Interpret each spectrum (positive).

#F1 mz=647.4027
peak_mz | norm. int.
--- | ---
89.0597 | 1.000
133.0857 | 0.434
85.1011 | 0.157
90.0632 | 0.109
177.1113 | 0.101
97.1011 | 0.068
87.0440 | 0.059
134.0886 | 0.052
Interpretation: Ion formula C30H63O12S+; adduct and structure open. This ion alone may not settle the call. Estimated probability 0.91. Observed at 6.5 min.
Peak formulas, by exact mass: 85.1011 C6H13+ | 87.0440 C4H7O2+ | 89.0597 C4H9O2+ | 97.1011 C7H13+ | 133.0857 C6H13O3+ | 177.1113 C8H17O4+

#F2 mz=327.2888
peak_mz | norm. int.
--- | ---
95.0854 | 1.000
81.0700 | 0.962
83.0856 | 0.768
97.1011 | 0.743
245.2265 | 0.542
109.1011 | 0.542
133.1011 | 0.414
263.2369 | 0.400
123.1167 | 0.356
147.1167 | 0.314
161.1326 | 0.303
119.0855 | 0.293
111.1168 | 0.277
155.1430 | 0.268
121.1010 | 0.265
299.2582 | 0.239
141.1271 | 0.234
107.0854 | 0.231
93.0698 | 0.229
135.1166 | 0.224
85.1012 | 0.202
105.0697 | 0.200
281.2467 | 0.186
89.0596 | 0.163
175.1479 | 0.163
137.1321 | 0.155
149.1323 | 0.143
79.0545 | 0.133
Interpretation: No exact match. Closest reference: FA 18:2 ethyl ester ([M+H]+ 309.2788), shifted by +18.0106 (+H2O). Ion formula C20H39O3+. Probably water added: a hydrated form, or a less dehydrated ion of the same compound; the site is not known. Observed at 6.6 min.
Peak formulas, by exact mass: 79.0545 C6H7+ | 81.0700 C6H9+ | 83.0856 C6H11+ | 85.1012 C6H13+ | 93.0698 C7H9+ | 95.0854 C7H11+ | 97.1011 C7H13+ | 105.0697 C8H9+ | 107.0854 C8H11+ | 109.1011 C8H13+ | 111.1168 C8H15+ | 119.0855 C9H11+ | 121.1010 C9H13+ | 123.1167 C9H15+ | 133.1011 C10H13+ | 135.1166 C10H15+ | 137.1321 C10H17+ | 141.1271 C9H17O+ | 147.1167 C11H15+ | 149.1323 C11H17+ | 155.1430 C10H19O+ | 161.1326 C12H17+ | 175.1479 C13H19+ | 245.2265 C18H29+ loss of C2H10O3 | 263.2369 C18H31O+ loss of C2H8O2 | 281.2467 C18H33O2+ loss of C2H6O

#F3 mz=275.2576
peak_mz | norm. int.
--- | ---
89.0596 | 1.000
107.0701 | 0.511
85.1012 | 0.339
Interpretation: C16H35O3+; most likely C16H34O3 as [M+H]+. No structure assigned. Likely class: Organooxygen compounds. Estimated probability 0.99. Observed at 6.7 min.
Peak formulas, by exact mass: 85.1012 C6H13+ | 107.0701 C4H11O3+
Chance of each structure for C16H34O3 [M+H]+: 2-(2-dodecoxyethoxy)ethanol, CCCCCCCCCCCCOCCOCCO (0.57) | something else (0.43)

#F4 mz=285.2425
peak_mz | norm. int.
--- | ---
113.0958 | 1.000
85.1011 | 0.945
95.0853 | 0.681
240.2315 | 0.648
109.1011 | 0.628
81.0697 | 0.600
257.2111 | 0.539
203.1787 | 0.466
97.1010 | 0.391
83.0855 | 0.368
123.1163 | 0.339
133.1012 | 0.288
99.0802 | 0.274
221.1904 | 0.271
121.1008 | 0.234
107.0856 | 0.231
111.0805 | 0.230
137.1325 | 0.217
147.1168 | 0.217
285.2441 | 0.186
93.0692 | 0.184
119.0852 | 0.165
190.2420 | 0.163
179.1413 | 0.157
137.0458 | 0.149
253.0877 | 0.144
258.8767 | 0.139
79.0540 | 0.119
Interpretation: C17H33O3+; most likely C17H32O3 as [M+H]+. No structure assigned. Estimated probability 0.95. Observed at 6.9 min.
Peak formulas, by exact mass: 79.0540 C6H7+ | 81.0697 C6H9+ | 83.0855 C6H11+ | 85.1011 C6H13+ | 93.0692 C7H9+ | 95.0853 C7H11+ | 97.1010 C7H13+ | 99.0802 C6H11O+ | 107.0856 C8H11+ | 109.1011 C8H13+ | 111.0805 C7H11O+ | 113.0958 C7H13O+ | 119.0852 C9H11+ | 121.1008 C9H13+ | 123.1163 C9H15+ | 133.1012 C10H13+ | 137.1325 C10H17+ | 147.1168 C11H15+ | 203.1787 C15H23+ loss of C2H10O3 | 221.1904 C15H25O+ loss of C2H8O2 | 257.2111 C15H29O3+ loss of C2H4 | 285.2441 C17H33O3+ (precursor)

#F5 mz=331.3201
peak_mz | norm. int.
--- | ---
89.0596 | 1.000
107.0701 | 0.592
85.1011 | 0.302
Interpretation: Ion formula C20H43O3+; adduct and structure open. May be an in-source fragment. Estimated probability 1.00. Observed at 7.1 min.
Peak formulas, by exact mass: 85.1011 C6H13+ | 107.0701 C4H11O3+

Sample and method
Source given for the study: Homo sapiens
MS platform: Q Exactive
Extract: ethanol
Setting: house
Material: surface swab
Data set: Homechem LCMS data
Tags: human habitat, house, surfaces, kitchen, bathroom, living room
